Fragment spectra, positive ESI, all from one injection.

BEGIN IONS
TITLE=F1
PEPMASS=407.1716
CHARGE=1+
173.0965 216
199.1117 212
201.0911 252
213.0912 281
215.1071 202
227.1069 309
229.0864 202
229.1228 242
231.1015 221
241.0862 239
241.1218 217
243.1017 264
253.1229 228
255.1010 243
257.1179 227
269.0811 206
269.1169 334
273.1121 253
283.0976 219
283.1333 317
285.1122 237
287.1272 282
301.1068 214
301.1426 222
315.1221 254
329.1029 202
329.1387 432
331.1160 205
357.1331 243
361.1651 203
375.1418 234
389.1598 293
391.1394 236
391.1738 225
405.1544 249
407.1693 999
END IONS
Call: Ion formula C21H27O8+; adduct and structure open. It comes off at 6.4 min.
Fragment ions: 173.0965 = C12H13O+ | 199.1117 = C14H15O+ | 201.0911 = C13H13O2+ | 213.0912 = C14H13O2+ | 215.1071 = C14H15O2+ | 227.1069 = C15H15O2+ | 229.0864 = C14H13O3+ | 229.1228 = C15H17O2+ | 231.1015 = C14H15O3+ | 241.0862 = C15H13O3+ | 241.1218 = C16H17O2+ | 243.1017 = C15H15O3+ | 253.1229 = C17H17O2+ | 255.1010 = C16H15O3+ | 257.1179 = C16H17O3+ | 269.1169 = C17H17O3+ | 273.1121 = C16H17O4+ | 283.1333 = C18H19O3+ | 285.1122 = C17H17O4+ | 287.1272 = C17H19O4+ | 301.1068 = C17H17O5+ | 301.1426 = C18H21O4+ | 315.1221 = C18H19O5+ loss of C3H8O3 | 329.1029 = C18H17O6+ loss of C3H10O2 | 329.1387 = C19H21O5+ loss of C2H6O3 | 357.1331 = C20H21O6+ loss of CH6O2 | 361.1651 = C20H25O6+ loss of CH2O2 | 389.1598 = C21H25O7+ loss of H2O | 391.1394 = C20H23O8+ loss of CH4 | 407.1693 = C21H27O8+ (precursor)

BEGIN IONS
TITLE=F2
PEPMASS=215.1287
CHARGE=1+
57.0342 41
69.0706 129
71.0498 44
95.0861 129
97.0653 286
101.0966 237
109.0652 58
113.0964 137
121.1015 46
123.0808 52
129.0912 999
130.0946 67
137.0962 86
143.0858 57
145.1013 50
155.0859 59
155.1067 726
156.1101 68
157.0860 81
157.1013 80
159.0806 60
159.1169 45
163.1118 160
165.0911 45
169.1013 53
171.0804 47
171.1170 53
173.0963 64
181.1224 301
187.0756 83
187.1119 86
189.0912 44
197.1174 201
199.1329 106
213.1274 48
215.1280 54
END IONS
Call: Ion formula C11H19O4+; adduct and structure open. It comes off at 6.3 min.
Fragment ions: 57.0342 = C3H5O+ | 69.0706 = C5H9+ | 71.0498 = C4H7O+ | 95.0861 = C7H11+ | 97.0653 = C6H9O+ | 101.0966 = C6H13O+ | 109.0652 = C7H9O+ | 113.0964 = C7H13O+ | 121.1015 = C9H13+ loss of C2H6O4 | 123.0808 = C8H11O+ loss of C3H8O3 | 129.0912 = C7H13O2+ loss of C4H6O2 | 137.0962 = C9H13O+ loss of C2H6O3 | 143.0858 = C11H11+ loss of H8O4 | 155.1067 = C9H15O2+ loss of C2H4O2 | 157.0860 = C8H13O3+ loss of C3H6O | 165.0911 = C10H13O2+ loss of CH6O2 | 197.1174 = C11H17O3+ loss of H2O | 215.1280 = C11H19O4+ (precursor)

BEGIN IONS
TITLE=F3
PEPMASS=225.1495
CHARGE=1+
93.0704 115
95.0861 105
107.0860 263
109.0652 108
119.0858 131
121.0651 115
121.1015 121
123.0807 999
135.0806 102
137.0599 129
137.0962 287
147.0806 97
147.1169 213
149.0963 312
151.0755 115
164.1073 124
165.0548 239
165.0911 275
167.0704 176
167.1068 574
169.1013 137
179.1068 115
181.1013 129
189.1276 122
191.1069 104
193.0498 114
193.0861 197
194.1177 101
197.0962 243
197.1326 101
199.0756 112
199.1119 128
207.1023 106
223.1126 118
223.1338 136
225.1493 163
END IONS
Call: Ion C13H21O3+, likely [M+H]+ of C13H20O3; structure open. It comes off at 6.4 min.
Fragment ions: 93.0704 = C7H9+ | 95.0861 = C7H11+ | 107.0860 = C8H11+ | 109.0652 = C7H9O+ | 119.0858 = C9H11+ | 121.0651 = C8H9O+ | 121.1015 = C9H13+ | 123.0807 = C8H11O+ | 135.0806 = C9H11O+ loss of C4H10O2 | 137.0599 = C8H9O2+ loss of C5H12O | 137.0962 = C9H13O+ loss of C4H8O2 | 147.0806 = C10H11O+ loss of C3H10O2 | 147.1169 = C11H15+ loss of C2H6O3 | 149.0963 = C10H13O+ loss of C3H8O2 | 151.0755 = C9H11O2+ loss of C4H10O | 165.0911 = C10H13O2+ loss of C3H8O | 167.0704 = C9H11O3+ loss of C4H10 | 167.1068 = C10H15O2+ loss of C3H6O | 179.1068 = C11H15O2+ loss of C2H6O | 189.1276 = C13H17O+ loss of 2 H2O | 191.1069 = C12H15O2+ loss of CH6O | 225.1493 = C13H21O3+ (precursor)

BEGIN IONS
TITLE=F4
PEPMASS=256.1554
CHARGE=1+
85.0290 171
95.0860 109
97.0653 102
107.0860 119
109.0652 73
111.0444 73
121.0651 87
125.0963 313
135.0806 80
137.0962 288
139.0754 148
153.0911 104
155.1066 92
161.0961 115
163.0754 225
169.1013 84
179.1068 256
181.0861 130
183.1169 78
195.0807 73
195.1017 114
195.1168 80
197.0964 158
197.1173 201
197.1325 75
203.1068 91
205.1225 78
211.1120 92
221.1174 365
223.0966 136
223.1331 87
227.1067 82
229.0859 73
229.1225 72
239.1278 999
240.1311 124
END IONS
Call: Ion C13H22NO4+, likely [M+NH4]+ of C13H18O4; structure open. It comes off at 6.3 min.
Fragment ions: 85.0290 = C4H5O2+ | 95.0860 = C7H11+ | 97.0653 = C6H9O+ | 107.0860 = C8H11+ | 109.0652 = C7H9O+ | 111.0444 = C6H7O2+ | 121.0651 = C8H9O+ | 125.0963 = C8H13O+ | 135.0806 = C9H11O+ | 137.0962 = C9H13O+ | 139.0754 = C8H11O2+ | 153.0911 = C9H13O2+ | 155.1066 = C9H15O2+ | 161.0961 = C11H13O+ loss of C2H9NO3 | 163.0754 = C10H11O2+ loss of C3H11NO2 | 179.1068 = C11H15O2+ loss of C2H7NO2 | 181.0861 = C10H13O3+ loss of C3H9NO | 195.1017 = C11H15O3+ loss of C2H7NO | 197.1173 = C11H17O3+ loss of C2H5NO | 203.1068 = C13H15O2+ loss of 2 H2O + NH3 | 221.1174 = C13H17O3+ loss of H2O + NH3 | 239.1278 = C13H19O4+ loss of NH3

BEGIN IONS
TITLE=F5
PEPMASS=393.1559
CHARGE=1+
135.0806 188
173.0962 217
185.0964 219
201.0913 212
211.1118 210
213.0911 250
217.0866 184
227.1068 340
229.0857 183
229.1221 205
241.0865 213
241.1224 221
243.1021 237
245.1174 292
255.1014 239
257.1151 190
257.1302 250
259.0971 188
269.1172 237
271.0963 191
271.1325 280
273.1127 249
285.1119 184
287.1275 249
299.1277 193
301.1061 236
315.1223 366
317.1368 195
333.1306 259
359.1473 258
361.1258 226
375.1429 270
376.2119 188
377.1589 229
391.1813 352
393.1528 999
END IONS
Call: Ion formula C20H25O8+; adduct and structure open. It comes off at 6.3 min.
Candidates for C20H24O8 [M+H]+, with the chance of each: C-2'-decoumaroyl-aloeresin G, CC=Cc1cc(=O)c2c(C)cc(OC)c(C3OC(CO)C(O)C(O)C3O)c2o1: 0.10 | COC(=O)C(C)C1OC(=O)C=C2C1CC1OC(=O)C3(C)C4OC4C(O)C2(C)C13: 0.04 | something else: 0.86
Fragment ions: 135.0806 = C9H11O+ | 173.0962 = C12H13O+ | 185.0964 = C13H13O+ | 201.0913 = C13H13O2+ | 211.1118 = C15H15O+ | 213.0911 = C14H13O2+ | 217.0866 = C13H13O3+ | 227.1068 = C15H15O2+ | 229.0857 = C14H13O3+ | 229.1221 = C15H17O2+ | 241.0865 = C15H13O3+ | 241.1224 = C16H17O2+ | 243.1021 = C15H15O3+ | 245.1174 = C15H17O3+ | 255.1014 = C16H15O3+ | 259.0971 = C15H15O4+ | 269.1172 = C17H17O3+ | 271.0963 = C16H15O4+ | 271.1325 = C17H19O3+ | 273.1127 = C16H17O4+ | 285.1119 = C17H17O4+ | 287.1275 = C17H19O4+ | 299.1277 = C18H19O4+ loss of C2H6O4 | 301.1061 = C17H17O5+ loss of C3H8O3 | 315.1223 = C18H19O5+ loss of C2H6O3 | 375.1429 = C20H23O7+ loss of H2O | 393.1528 = C20H25O8+ (precursor)

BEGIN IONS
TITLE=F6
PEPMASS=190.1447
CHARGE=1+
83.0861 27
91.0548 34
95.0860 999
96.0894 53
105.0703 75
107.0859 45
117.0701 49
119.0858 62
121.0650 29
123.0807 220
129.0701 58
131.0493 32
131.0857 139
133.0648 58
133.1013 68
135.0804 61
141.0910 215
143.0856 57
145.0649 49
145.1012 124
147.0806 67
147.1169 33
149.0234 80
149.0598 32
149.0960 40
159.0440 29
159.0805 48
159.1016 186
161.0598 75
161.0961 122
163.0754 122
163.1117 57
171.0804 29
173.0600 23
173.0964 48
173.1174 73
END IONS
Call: Ion formula C9H20NO3+; adduct and structure open. This ion alone may not settle the call. It comes off at 6.3 min.
Fragment ions: 95.0860 = C7H11+ loss of C2H9NO3 | 105.0703 = C8H9+ loss of CH11NO3 | 107.0859 = C8H11+ loss of CH9NO3 | 119.0858 = C9H11+ loss of H9NO3 | 123.0807 = C8H11O+ loss of CH9NO2 | 141.0910 = C8H13O2+ loss of CH7NO | 159.1016 = C8H15O3+ loss of CH5N | 173.1174 = C9H17O3+ loss of NH3

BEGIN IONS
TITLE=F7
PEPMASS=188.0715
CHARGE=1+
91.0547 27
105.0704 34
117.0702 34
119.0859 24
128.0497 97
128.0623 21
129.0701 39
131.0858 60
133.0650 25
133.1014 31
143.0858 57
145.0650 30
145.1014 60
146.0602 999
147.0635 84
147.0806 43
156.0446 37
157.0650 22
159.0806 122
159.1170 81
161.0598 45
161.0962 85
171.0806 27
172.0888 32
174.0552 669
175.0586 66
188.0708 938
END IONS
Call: Ion formula C11H10NO2+; adduct and structure open. It comes off at 6.5 min.
Fragment ions: 128.0497 = C9H6N+ loss of C2H4O2 | 146.0602 = C9H8NO+ loss of C2H2O | 161.0598 = C10H9O2+ loss of HCN | 174.0552 = C10H8NO2+ loss of CH2 | 188.0708 = C11H10NO2+ (precursor)

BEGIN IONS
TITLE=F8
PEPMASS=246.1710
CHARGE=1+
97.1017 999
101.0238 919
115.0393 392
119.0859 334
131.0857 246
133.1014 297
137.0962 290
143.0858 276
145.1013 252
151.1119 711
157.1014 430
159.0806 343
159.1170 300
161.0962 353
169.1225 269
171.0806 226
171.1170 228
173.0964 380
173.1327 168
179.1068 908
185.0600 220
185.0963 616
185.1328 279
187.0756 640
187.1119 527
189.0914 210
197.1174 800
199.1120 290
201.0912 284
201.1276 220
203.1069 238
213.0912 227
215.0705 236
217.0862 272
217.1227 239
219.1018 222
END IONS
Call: Ion C12H24NO4+, likely [M+NH4]+ of C12H20O4; structure open. It comes off at 6.4 min.
Fragment ions: 97.1017 = C7H13+ | 101.0238 = C4H5O3+ | 115.0393 = C5H7O3+ | 119.0859 = C9H11+ | 131.0857 = C10H11+ | 133.1014 = C10H13+ | 137.0962 = C9H13O+ | 143.0858 = C11H11+ | 145.1013 = C11H13+ | 151.1119 = C10H15O+ loss of C2H9NO3 | 157.1014 = C12H13+ loss of H11NO4 | 161.0962 = C11H13O+ loss of CH11NO3 | 169.1225 = C10H17O2+ loss of C2H7NO2 | 179.1068 = C11H15O2+ loss of CH9NO2 | 197.1174 = C11H17O3+ loss of CH7NO

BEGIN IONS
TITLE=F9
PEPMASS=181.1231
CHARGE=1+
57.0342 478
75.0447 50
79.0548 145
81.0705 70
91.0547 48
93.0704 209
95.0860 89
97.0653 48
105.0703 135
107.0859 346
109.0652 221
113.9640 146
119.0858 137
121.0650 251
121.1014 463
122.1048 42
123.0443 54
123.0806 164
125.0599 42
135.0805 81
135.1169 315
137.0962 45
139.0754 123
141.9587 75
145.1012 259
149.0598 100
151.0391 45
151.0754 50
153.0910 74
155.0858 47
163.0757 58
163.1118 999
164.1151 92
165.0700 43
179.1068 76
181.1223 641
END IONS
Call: Formula C11H16O2, ion [M+H]+. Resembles Dihydroactinidiolide (CC1(C)CCCC2(C)OC(=O)C=C12) but not peak for peak; possibly an isomer. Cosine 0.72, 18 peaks. It comes off at 6.3 min.
Fragment ions: 79.0548 = C6H7+ | 81.0705 = C6H9+ | 91.0547 = C7H7+ loss of C4H10O2 | 93.0704 = C7H9+ loss of C4H8O2 | 95.0860 = C7H11+ loss of C4H6O2 | 97.0653 = C6H9O+ loss of C5H8O | 105.0703 = C8H9+ loss of C3H8O2 | 107.0859 = C8H11+ loss of C3H6O2 | 119.0858 = C9H11+ loss of C2H6O2 | 121.0650 = C8H9O+ loss of C3H8O | 121.1014 = C9H13+ loss of C2H4O2 | 123.0806 = C8H11O+ loss of C3H6O | 125.0599 = C7H9O2+ loss of C4H8 | 135.1169 = C10H15+ loss of CH2O2 | 139.0754 = C8H11O2+ loss of C3H6 | 145.1012 = C11H13+ loss of 2 H2O | 163.1118 = C11H15O+ loss of H2O | 181.1223 = C11H17O2+ (precursor)

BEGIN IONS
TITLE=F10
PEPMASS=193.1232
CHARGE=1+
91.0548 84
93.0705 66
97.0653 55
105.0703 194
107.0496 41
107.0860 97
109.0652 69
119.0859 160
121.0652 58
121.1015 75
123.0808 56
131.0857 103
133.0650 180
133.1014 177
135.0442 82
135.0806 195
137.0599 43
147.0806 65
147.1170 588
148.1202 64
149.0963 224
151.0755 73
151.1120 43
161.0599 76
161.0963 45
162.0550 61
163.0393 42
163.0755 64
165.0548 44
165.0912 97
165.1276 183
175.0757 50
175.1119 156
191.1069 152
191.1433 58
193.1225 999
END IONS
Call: Ion formula C12H17O2+; adduct and structure open. It comes off at 6.5 min.
Fragment ions: 91.0548 = C7H7+ | 93.0705 = C7H9+ | 97.0653 = C6H9O+ loss of C6H8O | 105.0703 = C8H9+ loss of C4H8O2 | 107.0496 = C7H7O+ loss of C5H10O | 107.0860 = C8H11+ loss of C4H6O2 | 109.0652 = C7H9O+ loss of C5H8O | 119.0859 = C9H11+ loss of C3H6O2 | 121.0652 = C8H9O+ loss of C4H8O | 121.1015 = C9H13+ loss of C3H4O2 | 123.0808 = C8H11O+ loss of C4H6O | 131.0857 = C10H11+ loss of C2H6O2 | 133.0650 = C9H9O+ loss of C3H8O | 133.1014 = C10H13+ loss of C2H4O2 | 135.0442 = C8H7O2+ loss of C4H10 | 135.0806 = C9H11O+ loss of C3H6O | 137.0599 = C8H9O2+ loss of C4H8 | 147.0806 = C10H11O+ loss of C2H6O | 147.1170 = C11H15+ loss of CH2O2 | 149.0963 = C10H13O+ loss of C2H4O | 151.0755 = C9H11O2+ loss of C3H6 | 151.1120 = C10H15O+ loss of C2H2O | 161.0963 = C11H13O+ loss of CH4O | 163.0755 = C10H11O2+ loss of C2H6 | 165.0912 = C10H13O2+ loss of C2H4 | 165.1276 = C11H17O+ loss of CO | 175.1119 = C12H15O+ loss of H2O | 193.1225 = C12H17O2+ (precursor)

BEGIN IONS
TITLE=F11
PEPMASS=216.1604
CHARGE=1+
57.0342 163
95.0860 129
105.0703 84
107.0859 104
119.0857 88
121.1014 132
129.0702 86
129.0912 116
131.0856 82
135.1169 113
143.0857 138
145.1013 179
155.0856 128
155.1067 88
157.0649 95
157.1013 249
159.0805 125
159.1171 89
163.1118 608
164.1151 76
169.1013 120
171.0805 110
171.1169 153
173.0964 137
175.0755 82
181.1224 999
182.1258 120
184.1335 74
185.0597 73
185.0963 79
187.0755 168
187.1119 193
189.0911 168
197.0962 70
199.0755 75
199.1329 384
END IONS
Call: Ion C11H22NO3+, likely [M+NH4]+ of C11H18O3; structure open. It comes off at 6.3 min.
Fragment ions: 57.0342 = C3H5O+ | 95.0860 = C7H11+ | 105.0703 = C8H9+ | 107.0859 = C8H11+ | 119.0857 = C9H11+ loss of C2H11NO3 | 121.1014 = C9H13+ loss of C2H9NO3 | 129.0912 = C7H13O2+ loss of C4H9NO | 131.0856 = C10H11+ loss of CH11NO3 | 135.1169 = C10H15+ loss of CH7NO3 | 145.1013 = C11H13+ loss of H9NO3 | 155.1067 = C9H15O2+ loss of C2H7NO | 163.1118 = C11H15O+ loss of 2 H2O + NH3 | 181.1224 = C11H17O2+ loss of H2O + NH3 | 184.1335 = C10H18NO2+ loss of CH4O | 199.1329 = C11H19O3+ loss of NH3

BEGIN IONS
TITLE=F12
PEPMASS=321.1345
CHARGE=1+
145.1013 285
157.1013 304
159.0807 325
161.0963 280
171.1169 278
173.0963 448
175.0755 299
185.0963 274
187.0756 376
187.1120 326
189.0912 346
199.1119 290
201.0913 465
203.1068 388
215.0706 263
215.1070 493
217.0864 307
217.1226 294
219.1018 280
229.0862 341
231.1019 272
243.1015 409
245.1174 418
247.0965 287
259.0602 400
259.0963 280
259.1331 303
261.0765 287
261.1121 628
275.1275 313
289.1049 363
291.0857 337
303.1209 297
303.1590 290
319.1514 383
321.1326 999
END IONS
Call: Ion formula C17H21O6+; adduct and structure open. It comes off at 6.4 min.
Fragment ions: 145.1013 = C11H13+ | 157.1013 = C12H13+ | 159.0807 = C11H11O+ | 161.0963 = C11H13O+ | 171.1169 = C13H15+ | 173.0963 = C12H13O+ | 175.0755 = C11H11O2+ | 185.0963 = C13H13O+ | 187.0756 = C12H11O2+ | 187.1120 = C13H15O+ | 189.0912 = C12H13O2+ | 199.1119 = C14H15O+ | 201.0913 = C13H13O2+ | 203.1068 = C13H15O2+ | 215.0706 = C13H11O3+ | 215.1070 = C14H15O2+ | 217.0864 = C13H13O3+ | 217.1226 = C14H17O2+ | 219.1018 = C13H15O3+ | 229.0862 = C14H13O3+ loss of C3H8O3 | 231.1019 = C14H15O3+ loss of C3H6O3 | 243.1015 = C15H15O3+ loss of C2H6O3 | 245.1174 = C15H17O3+ loss of C2H4O3 | 247.0965 = C14H15O4+ loss of C3H6O2 | 259.0602 = C14H11O5+ loss of C3H10O | 259.0963 = C15H15O4+ loss of C2H6O2 | 259.1331 = C16H19O3+ loss of CH2O3 | 261.0765 = C14H13O5+ loss of C3H8O | 261.1121 = C15H17O4+ loss of C2H4O2 | 275.1275 = C16H19O4+ loss of CH2O2 | 291.0857 = C15H15O6+ loss of C2H6 | 321.1326 = C17H21O6+ (precursor)

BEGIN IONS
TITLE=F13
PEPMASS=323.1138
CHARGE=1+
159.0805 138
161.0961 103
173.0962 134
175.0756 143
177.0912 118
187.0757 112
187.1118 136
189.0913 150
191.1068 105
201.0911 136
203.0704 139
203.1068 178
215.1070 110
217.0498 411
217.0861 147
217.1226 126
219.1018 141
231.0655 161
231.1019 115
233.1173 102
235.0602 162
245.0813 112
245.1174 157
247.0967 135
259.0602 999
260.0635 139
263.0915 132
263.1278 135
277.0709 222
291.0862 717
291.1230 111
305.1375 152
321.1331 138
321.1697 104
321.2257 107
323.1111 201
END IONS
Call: Ion C16H19O7+, likely [M+H]+ of C16H18O7; structure open. It comes off at 6.3 min.
Fragment ions: 159.0805 = C11H11O+ | 161.0961 = C11H13O+ | 173.0962 = C12H13O+ | 175.0756 = C11H11O2+ | 177.0912 = C11H13O2+ | 187.0757 = C12H11O2+ | 187.1118 = C13H15O+ | 189.0913 = C12H13O2+ | 191.1068 = C12H15O2+ | 201.0911 = C13H13O2+ | 203.0704 = C12H11O3+ | 203.1068 = C13H15O2+ | 215.1070 = C14H15O2+ | 217.0498 = C12H9O4+ | 217.0861 = C13H13O3+ | 217.1226 = C14H17O2+ | 219.1018 = C13H15O3+ | 231.0655 = C13H11O4+ loss of C3H8O3 | 231.1019 = C14H15O3+ loss of C2H4O4 | 233.1173 = C14H17O3+ loss of C2H2O4 | 235.0602 = C12H11O5+ loss of C4H8O2 | 245.0813 = C14H13O4+ loss of C2H6O3 | 245.1174 = C15H17O3+ loss of CH2O4 | 247.0967 = C14H15O4+ loss of C2H4O3 | 259.0602 = C14H11O5+ loss of C2H8O2 | 263.0915 = C14H15O5+ loss of C2H4O2 | 277.0709 = C14H13O6+ loss of C2H6O | 291.0862 = C15H15O6+ loss of CH4O | 323.1111 = C16H19O7+ (precursor)

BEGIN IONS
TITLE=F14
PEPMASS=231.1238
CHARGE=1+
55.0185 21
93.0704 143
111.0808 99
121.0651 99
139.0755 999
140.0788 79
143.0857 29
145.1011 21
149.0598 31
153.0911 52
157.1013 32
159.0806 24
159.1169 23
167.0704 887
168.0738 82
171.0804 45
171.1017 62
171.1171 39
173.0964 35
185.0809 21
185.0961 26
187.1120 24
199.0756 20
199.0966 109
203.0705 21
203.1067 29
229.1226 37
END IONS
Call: Ion C11H19O5+, likely [M+H]+ of C11H18O5; structure open. It comes off at 6.3 min.
Candidates for C11H18O5 [M+H]+, with the chance of each: dimethyl 4-oxononanedioate, COC(=O)CCCCC(=O)CCC(=O)OC: 0.18 | something else: 0.82
Fragment ions: 93.0704 = C7H9+ | 111.0808 = C7H11O+ | 121.0651 = C8H9O+ | 139.0755 = C8H11O2+ loss of C3H8O3 | 153.0911 = C9H13O2+ loss of C2H6O3 | 167.0704 = C9H11O3+ loss of C2H8O2 | 171.1017 = C9H15O3+ loss of C2H4O2 | 199.0966 = C10H15O4+ loss of CH4O

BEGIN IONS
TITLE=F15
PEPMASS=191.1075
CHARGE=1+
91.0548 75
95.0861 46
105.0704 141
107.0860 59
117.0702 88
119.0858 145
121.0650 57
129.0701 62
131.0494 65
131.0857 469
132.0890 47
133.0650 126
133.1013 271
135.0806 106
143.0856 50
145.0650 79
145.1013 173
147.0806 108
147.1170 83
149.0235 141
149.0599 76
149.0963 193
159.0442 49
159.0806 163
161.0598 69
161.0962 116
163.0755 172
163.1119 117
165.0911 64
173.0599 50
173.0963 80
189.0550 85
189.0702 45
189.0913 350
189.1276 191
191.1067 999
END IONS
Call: Ion formula C12H15O2+; adduct and structure open. It comes off at 6.4 min.
Fragment ions: 91.0548 = C7H7+ | 95.0861 = C7H11+ loss of C5H4O2 | 105.0704 = C8H9+ loss of C4H6O2 | 107.0860 = C8H11+ loss of C4H4O2 | 117.0702 = C9H9+ loss of C3H6O2 | 119.0858 = C9H11+ loss of C3H4O2 | 121.0650 = C8H9O+ loss of C4H6O | 129.0701 = C10H9+ loss of C2H6O2 | 131.0494 = C9H7O+ loss of C3H8O | 131.0857 = C10H11+ loss of C2H4O2 | 133.0650 = C9H9O+ loss of C3H6O | 133.1013 = C10H13+ loss of C2H2O2 | 135.0806 = C9H11O+ loss of C3H4O | 143.0856 = C11H11+ loss of CH4O2 | 145.0650 = C10H9O+ loss of C2H6O | 145.1013 = C11H13+ loss of CH2O2 | 147.0806 = C10H11O+ loss of C2H4O | 147.1170 = C11H15+ loss of CO2 | 149.0599 = C9H9O2+ loss of C3H6 | 149.0963 = C10H13O+ loss of C2H2O | 159.0806 = C11H11O+ loss of CH4O | 161.0598 = C10H9O2+ loss of C2H6 | 161.0962 = C11H13O+ loss of CH2O | 163.0755 = C10H11O2+ loss of C2H4 | 163.1119 = C11H15O+ loss of CO | 165.0911 = C10H13O2+ loss of C2H2 | 173.0963 = C12H13O+ loss of H2O | 191.1067 = C12H15O2+ (precursor)

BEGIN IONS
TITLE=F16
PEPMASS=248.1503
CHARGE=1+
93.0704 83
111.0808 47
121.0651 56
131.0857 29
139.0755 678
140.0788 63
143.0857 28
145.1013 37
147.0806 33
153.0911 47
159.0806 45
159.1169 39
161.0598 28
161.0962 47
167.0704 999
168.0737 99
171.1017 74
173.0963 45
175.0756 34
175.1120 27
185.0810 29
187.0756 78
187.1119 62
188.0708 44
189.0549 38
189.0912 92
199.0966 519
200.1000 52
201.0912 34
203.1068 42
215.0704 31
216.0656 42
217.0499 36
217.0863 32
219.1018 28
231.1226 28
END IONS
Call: Ion C11H22NO5+, likely [M+NH4]+ of C11H18O5; structure open. It comes off at 6.3 min.
Fragment ions: 93.0704 = C7H9+ | 111.0808 = C7H11O+ | 121.0651 = C8H9O+ | 139.0755 = C8H11O2+ | 153.0911 = C9H13O2+ loss of C2H9NO3 | 159.0806 = C11H11O+ loss of H11NO4 | 167.0704 = C9H11O3+ loss of C2H11NO2 | 171.1017 = C9H15O3+ loss of C2H7NO2 | 199.0966 = C10H15O4+ loss of CH7NO

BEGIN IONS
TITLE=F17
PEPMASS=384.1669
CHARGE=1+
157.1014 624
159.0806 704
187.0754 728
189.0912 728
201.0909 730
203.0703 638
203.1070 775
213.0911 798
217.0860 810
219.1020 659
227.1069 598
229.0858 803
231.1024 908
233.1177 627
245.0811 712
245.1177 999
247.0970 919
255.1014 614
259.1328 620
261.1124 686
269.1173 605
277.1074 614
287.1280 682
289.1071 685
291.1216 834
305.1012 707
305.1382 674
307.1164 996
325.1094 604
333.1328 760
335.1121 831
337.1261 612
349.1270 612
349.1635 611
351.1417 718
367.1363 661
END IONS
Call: Ion C18H26NO8+, likely [M+NH4]+ of C18H22O8; structure open. It comes off at 6.4 min.
Fragment ions: 157.1014 = C12H13+ | 159.0806 = C11H11O+ | 187.0754 = C12H11O2+ | 189.0912 = C12H13O2+ | 201.0909 = C13H13O2+ | 203.0703 = C12H11O3+ | 203.1070 = C13H15O2+ | 217.0860 = C13H13O3+ | 219.1020 = C13H15O3+ | 227.1069 = C15H15O2+ | 231.1024 = C14H15O3+ | 233.1177 = C14H17O3+ | 245.1177 = C15H17O3+ | 247.0970 = C14H15O4+ | 255.1014 = C16H15O3+ | 259.1328 = C16H19O3+ | 261.1124 = C15H17O4+ | 269.1173 = C17H17O3+ | 277.1074 = C15H17O5+ | 287.1280 = C17H19O4+ loss of CH7NO4 | 289.1071 = C16H17O5+ loss of C2H9NO3 | 305.1012 = C16H17O6+ loss of C2H9NO2 | 305.1382 = C17H21O5+ loss of CH5NO3 | 335.1121 = C17H19O7+ loss of CH7NO | 349.1270 = C18H21O7+ loss of H2O + NH3

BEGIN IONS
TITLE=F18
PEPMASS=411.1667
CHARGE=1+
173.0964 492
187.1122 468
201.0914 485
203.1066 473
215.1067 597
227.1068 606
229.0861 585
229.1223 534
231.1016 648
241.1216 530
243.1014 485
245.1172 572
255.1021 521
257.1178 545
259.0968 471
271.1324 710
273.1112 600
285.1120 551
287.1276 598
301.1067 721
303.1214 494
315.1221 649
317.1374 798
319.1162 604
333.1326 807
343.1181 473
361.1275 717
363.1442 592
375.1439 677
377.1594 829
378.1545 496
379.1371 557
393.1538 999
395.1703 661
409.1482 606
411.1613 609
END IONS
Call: Ion formula C20H27O9+; adduct and structure open. It comes off at 6.3 min.
Fragment ions: 173.0964 = C12H13O+ | 187.1122 = C13H15O+ | 201.0914 = C13H13O2+ | 203.1066 = C13H15O2+ | 215.1067 = C14H15O2+ | 227.1068 = C15H15O2+ | 229.0861 = C14H13O3+ | 229.1223 = C15H17O2+ | 231.1016 = C14H15O3+ | 241.1216 = C16H17O2+ | 243.1014 = C15H15O3+ | 245.1172 = C15H17O3+ | 257.1178 = C16H17O3+ | 259.0968 = C15H15O4+ | 271.1324 = C17H19O3+ | 273.1112 = C16H17O4+ | 285.1120 = C17H17O4+ | 287.1276 = C17H19O4+ | 301.1067 = C17H17O5+ | 315.1221 = C18H19O5+ loss of C2H8O4 | 317.1374 = C18H21O5+ loss of C2H6O4 | 333.1326 = C18H21O6+ loss of C2H6O3 | 343.1181 = C19H19O6+ loss of CH8O3 | 361.1275 = C19H21O7+ loss of CH6O2 | 363.1442 = C19H23O7+ loss of CH4O2 | 375.1439 = C20H23O7+ loss of 2 H2O | 393.1538 = C20H25O8+ loss of H2O | 411.1613 = C20H27O9+ (precursor)

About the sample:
Listed for the study as a whole: Synechococcus, environmental samples
MS platform: Q Exactive HF-X
Preparation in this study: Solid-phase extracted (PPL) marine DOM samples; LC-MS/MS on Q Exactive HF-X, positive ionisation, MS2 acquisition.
Sample metadata: method: positive mode, MS2, Q Exactive HF-X
Study: DOM Interlab-LCMS 2021 - lab 18
